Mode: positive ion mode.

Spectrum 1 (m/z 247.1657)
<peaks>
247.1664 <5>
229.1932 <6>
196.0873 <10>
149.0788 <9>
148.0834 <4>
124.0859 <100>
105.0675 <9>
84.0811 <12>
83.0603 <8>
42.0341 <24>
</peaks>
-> Ion formula C12H19N6+; adduct and structure open. tR 21.6 min.
Peaks:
247.1664 C12H19N6+ (precursor)
124.0859 C6H10N3+
84.0811 C5H10N+
83.0603 C4H7N2+
42.0341 C2H4N+

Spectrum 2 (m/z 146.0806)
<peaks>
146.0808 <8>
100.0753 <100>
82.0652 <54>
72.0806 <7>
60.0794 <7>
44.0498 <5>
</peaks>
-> C6H12NO3+; most likely C6H11NO3 as [M+H]+. No structure assigned. Likely class: Carboxylic acids and derivatives. tR 21.6 min.
Chance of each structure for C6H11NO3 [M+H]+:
CN1CC(O)CC1C(=O)O (0.16)
O=C(O)C1CCC(O)CN1 (0.09)
other (0.75)
Peaks:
146.0808 C6H12NO3+ (precursor)
100.0753 C5H10NO+ loss of CH2O2
82.0652 C5H8N+ loss of CH2O2 + H2O
72.0806 C4H10N+ loss of C2H2O3
44.0498 C2H6N+

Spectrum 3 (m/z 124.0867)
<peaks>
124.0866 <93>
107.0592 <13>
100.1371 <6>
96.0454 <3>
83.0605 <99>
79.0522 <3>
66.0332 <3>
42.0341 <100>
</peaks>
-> Ion formula C6H10N3+; adduct and structure open. tR 21.6 min.
Peaks:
124.0866 C6H10N3+ (precursor)
107.0592 C6H7N2+ loss of NH3
83.0605 C4H7N2+ loss of C2H3N
42.0341 C2H4N+ loss of C4H6N2

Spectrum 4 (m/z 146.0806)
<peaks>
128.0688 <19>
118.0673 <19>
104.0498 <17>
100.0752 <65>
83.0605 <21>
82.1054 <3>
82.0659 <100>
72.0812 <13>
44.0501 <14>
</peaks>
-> C6H12NO3+; most likely C6H11NO3 as [M+H]+. No structure assigned. Likely class: Carboxylic acids and derivatives. tR 21.6 min.
Peaks:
100.0752 C5H10NO+ loss of CH2O2
82.0659 C5H8N+ loss of CH2O2 + H2O
72.0812 C4H10N+ loss of C2H2O3
44.0501 C2H6N+

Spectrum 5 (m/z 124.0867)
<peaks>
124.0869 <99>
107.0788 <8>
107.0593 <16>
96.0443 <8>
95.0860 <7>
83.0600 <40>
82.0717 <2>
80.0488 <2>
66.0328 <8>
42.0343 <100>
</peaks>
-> Ion formula C6H10N3+; adduct and structure open. tR 21.7 min.
Peaks:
124.0869 C6H10N3+ (precursor)
107.0593 C6H7N2+ loss of NH3
83.0600 C4H7N2+ loss of C2H3N
66.0328 C4H4N+ loss of C2H6N2
42.0343 C2H4N+ loss of C4H6N2

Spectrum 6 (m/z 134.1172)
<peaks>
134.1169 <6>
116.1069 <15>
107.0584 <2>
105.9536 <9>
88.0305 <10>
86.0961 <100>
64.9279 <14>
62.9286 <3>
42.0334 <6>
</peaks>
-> C6H16NO2+; most likely C6H15NO2 as [M+H]+. No structure assigned. tR 21.7 min.
Peaks:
134.1169 C6H16NO2+ (precursor)
116.1069 C6H14NO+ loss of H2O
86.0961 C5H12N+ loss of CH4O2
42.0334 C2H4N+ loss of C4H12O2

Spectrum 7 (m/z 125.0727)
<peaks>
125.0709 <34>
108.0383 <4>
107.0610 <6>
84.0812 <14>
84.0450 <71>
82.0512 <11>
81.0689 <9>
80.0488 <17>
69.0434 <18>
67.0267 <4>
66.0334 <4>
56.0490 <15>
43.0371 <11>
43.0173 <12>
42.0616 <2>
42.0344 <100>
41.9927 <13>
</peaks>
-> Ion formula C6H9N2O+; adduct and structure open. tR 21.7 min.
Peaks:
125.0709 C6H9N2O+ (precursor)
107.0610 C6H7N2+ loss of H2O
84.0450 C4H6NO+ loss of C2H3N
80.0488 C5H6N+ loss of CH3NO
66.0334 C4H4N+ loss of C2H5NO
56.0490 C3H6N+ loss of C3H3NO
43.0173 C2H3O+ loss of C4H6N2
42.0344 C2H4N+ loss of C4H5NO

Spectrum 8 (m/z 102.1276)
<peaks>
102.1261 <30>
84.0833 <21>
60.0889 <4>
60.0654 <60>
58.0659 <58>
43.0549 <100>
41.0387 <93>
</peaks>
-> Ion formula C6H16N+; adduct and structure open. Likely class: Organonitrogen compounds. tR 22.1 min.
Peaks:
58.0659 C3H8N+ loss of C3H8
43.0549 C3H7+ loss of C3H9N
41.0387 C3H5+ loss of C3H11N

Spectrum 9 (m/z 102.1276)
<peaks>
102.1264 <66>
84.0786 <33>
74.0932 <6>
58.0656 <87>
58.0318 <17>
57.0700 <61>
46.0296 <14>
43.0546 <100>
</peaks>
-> Ion formula C6H16N+; adduct and structure open. Likely class: Organonitrogen compounds. tR 22.2 min.
Peaks:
102.1264 C6H16N+ (precursor)
58.0656 C3H8N+ loss of C3H8
57.0700 C4H9+ loss of C2H7N
43.0546 C3H7+ loss of C3H9N

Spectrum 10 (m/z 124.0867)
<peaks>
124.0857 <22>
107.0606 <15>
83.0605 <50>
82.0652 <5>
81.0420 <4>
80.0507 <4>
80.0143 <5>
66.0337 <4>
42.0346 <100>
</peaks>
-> Ion formula C6H10N3+; adduct and structure open. tR 22.2 min.
Peaks:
124.0857 C6H10N3+ (precursor)
107.0606 C6H7N2+ loss of NH3
83.0605 C4H7N2+ loss of C2H3N
82.0652 C5H8N+ loss of CH2N2
42.0346 C2H4N+ loss of C4H6N2

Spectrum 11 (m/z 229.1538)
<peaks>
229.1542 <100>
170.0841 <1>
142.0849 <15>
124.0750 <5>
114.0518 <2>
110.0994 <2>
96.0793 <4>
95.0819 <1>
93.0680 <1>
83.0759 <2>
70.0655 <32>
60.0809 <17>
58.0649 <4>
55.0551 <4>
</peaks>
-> Ion formula C11H21N2O3+; adduct and structure open. Likely class: Carboxylic acids and derivatives. tR 22.2 min.
Chance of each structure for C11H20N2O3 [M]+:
Tmap, CC(C(=O)N1CCCC1C(=O)[O-])[N+](C)(C)C (0.30)
other (0.70)
Peaks:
229.1542 C11H21N2O3+ (precursor)
124.0750 C7H10NO+
70.0655 C4H8N+
60.0809 C3H10N+
58.0649 C3H8N+
55.0551 C4H7+

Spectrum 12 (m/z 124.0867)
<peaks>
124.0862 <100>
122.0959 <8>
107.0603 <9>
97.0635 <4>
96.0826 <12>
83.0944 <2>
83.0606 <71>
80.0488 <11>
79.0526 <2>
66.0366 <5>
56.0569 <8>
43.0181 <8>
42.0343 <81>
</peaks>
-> Ion formula C6H10N3+; adduct and structure open. tR 22.3 min.
Peaks:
124.0862 C6H10N3+ (precursor)
107.0603 C6H7N2+ loss of NH3
83.0606 C4H7N2+ loss of C2H3N
80.0488 C5H6N+ loss of CH4N2
42.0343 C2H4N+ loss of C4H6N2

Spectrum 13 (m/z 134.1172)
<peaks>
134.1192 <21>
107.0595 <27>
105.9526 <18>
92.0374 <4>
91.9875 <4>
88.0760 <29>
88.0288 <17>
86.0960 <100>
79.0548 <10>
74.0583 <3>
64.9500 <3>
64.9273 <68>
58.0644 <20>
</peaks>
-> C6H16NO2+; most likely C6H15NO2 as [M+H]+. No structure assigned. tR 22.3 min.
Peaks:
88.0760 C4H10NO+ loss of C2H6O
86.0960 C5H12N+ loss of CH4O2
58.0644 C3H8N+ loss of C3H8O2

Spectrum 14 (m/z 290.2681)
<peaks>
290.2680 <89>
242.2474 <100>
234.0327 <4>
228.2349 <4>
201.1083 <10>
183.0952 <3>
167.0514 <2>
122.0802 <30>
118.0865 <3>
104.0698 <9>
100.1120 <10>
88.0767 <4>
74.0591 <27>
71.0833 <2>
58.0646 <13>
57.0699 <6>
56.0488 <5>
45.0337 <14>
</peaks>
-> Ion formula C16H36NO3+; adduct and structure open. tR 22.6 min.
Peaks:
290.2680 C16H36NO3+ (precursor)
242.2474 C15H32NO+ loss of CH4O2
122.0802 C4H12NO3+
104.0698 C4H10NO2+
100.1120 C6H14N+
74.0591 C3H8NO+
58.0646 C3H8N+
57.0699 C4H9+
56.0488 C3H6N+
45.0337 C2H5O+

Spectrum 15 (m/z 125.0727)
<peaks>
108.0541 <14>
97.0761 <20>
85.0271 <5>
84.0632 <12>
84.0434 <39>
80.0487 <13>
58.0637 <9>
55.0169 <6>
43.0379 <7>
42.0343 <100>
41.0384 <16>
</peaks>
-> Ion formula C6H9N2O+; adduct and structure open. tR 22.6 min.
Peaks:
97.0761 C5H9N2+ loss of CO
84.0434 C4H6NO+ loss of C2H3N
80.0487 C5H6N+ loss of CH3NO
55.0169 C3H3O+ loss of C3H6N2
42.0343 C2H4N+ loss of C4H5NO
41.0384 C3H5+ loss of C3H4N2O

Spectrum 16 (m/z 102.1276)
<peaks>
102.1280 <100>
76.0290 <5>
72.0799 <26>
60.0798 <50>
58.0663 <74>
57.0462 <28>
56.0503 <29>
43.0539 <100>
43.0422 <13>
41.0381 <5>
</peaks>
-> Ion formula C6H16N+; adduct and structure open. tR 22.7 min.
Peaks:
102.1280 C6H16N+ (precursor)
72.0799 C4H10N+ loss of C2H6
60.0798 C3H10N+ loss of C3H6
43.0539 C3H7+ loss of C3H9N
41.0381 C3H5+ loss of C3H11N

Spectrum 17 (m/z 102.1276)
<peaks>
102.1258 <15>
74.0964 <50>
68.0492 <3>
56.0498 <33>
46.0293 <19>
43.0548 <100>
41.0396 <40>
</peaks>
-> Ion formula C6H16N+; adduct and structure open. Likely class: Organonitrogen compounds. tR 22.7 min.
Peaks:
74.0964 C4H12N+ loss of C2H4
43.0548 C3H7+ loss of C3H9N

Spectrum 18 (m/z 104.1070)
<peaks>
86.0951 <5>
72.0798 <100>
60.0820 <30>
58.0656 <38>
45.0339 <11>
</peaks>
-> Ion formula C5H14NO+; adduct and structure open. Likely class: Organonitrogen compounds. tR 22.8 min.
Peaks:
72.0798 C4H10N+ loss of CH4O
58.0656 C3H8N+ loss of C2H6O
45.0339 C2H5O+ loss of C3H9N

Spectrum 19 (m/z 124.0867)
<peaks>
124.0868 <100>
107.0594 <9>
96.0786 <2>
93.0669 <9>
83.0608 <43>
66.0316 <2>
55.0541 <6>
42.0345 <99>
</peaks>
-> Ion formula C6H10N3+; adduct and structure open. tR 22.8 min.
Peaks:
124.0868 C6H10N3+ (precursor)
107.0594 C6H7N2+ loss of NH3
83.0608 C4H7N2+ loss of C2H3N
55.0541 C4H7+ loss of C2H3N3
42.0345 C2H4N+ loss of C4H6N2

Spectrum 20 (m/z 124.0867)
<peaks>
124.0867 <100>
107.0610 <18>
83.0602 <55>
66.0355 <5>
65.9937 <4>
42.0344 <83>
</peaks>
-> Ion formula C6H10N3+; adduct and structure open. tR 22.8 min.
Peaks:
124.0867 C6H10N3+ (precursor)
107.0610 C6H7N2+ loss of NH3
83.0602 C4H7N2+ loss of C2H3N
42.0344 C2H4N+ loss of C4H6N2

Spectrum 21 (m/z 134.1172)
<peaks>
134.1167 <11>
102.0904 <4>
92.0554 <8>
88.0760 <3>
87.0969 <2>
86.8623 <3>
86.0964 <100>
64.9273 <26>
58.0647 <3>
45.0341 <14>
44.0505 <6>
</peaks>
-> C6H16NO2+; most likely C6H15NO2 as [M+H]+. No structure assigned. tR 22.9 min.
Peaks:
134.1167 C6H16NO2+ (precursor)
86.0964 C5H12N+ loss of CH4O2
45.0341 C2H5O+ loss of C4H11NO

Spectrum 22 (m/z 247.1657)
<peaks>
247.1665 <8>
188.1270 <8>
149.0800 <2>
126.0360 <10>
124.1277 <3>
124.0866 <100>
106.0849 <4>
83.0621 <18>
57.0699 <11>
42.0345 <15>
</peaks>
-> Ion formula C12H19N6+; adduct and structure open. tR 23.1 min.
Peaks:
247.1665 C12H19N6+ (precursor)
124.0866 C6H10N3+
57.0699 C4H9+
42.0345 C2H4N+

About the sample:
Organism: Homo sapiens
MS platform: 6545 Q-TOF LC/MS
Study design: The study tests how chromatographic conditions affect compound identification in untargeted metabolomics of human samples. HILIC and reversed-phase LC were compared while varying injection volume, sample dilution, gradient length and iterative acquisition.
Sample: dose: 2 uL injection
Dataset: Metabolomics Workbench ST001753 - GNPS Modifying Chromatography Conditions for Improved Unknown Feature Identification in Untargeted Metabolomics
Keywords: GNPS
